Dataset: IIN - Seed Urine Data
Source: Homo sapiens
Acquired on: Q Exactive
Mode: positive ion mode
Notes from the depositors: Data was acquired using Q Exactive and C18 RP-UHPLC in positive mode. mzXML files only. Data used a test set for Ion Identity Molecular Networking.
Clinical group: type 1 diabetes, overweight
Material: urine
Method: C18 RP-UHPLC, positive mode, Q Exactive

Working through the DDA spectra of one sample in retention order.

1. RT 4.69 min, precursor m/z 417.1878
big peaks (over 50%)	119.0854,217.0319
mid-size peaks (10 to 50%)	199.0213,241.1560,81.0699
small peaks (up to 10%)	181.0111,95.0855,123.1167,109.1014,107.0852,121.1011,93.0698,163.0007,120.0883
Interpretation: C21H30NaO7+; most likely C21H30O7 as [M+Na]+. No structure assigned. Confidence 0.98.
Annotated peaks: 81.0699 C6H9+; 95.0855 C7H11+; 109.1014 C8H13+; 119.0854 C9H11+; 123.1167 C9H15+; 181.0111 C6H6NaO5+; 199.0213 C6H8NaO6+; 217.0319 C6H10NaO7+; 241.1560 C15H22NaO+

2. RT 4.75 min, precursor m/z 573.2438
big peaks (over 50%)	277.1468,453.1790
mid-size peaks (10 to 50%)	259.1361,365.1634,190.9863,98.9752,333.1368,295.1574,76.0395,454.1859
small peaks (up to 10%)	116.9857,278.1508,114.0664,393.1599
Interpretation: No confident match or formula.

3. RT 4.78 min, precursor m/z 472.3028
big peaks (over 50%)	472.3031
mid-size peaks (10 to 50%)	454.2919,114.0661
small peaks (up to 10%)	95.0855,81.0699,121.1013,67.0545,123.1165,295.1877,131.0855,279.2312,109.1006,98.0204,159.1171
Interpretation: C26H43NNaO5+; most likely C26H43NO5 as [M+Na]+. No structure assigned. Confidence 0.91.
Annotated peaks: 67.0545 C5H7+; 81.0699 C6H9+; 95.0855 C7H11+; 98.0204 C2H5NNaO2+; 109.1006 C8H13+; 121.1013 C9H13+; 123.1165 C9H15+; 131.0855 C10H11+; 159.1171 C12H15+; 279.2312 C18H31O2+; 295.1877 C15H28NaO4+; 454.2919 C26H41NNaO4+ loss of H2O; 472.3031 precursor
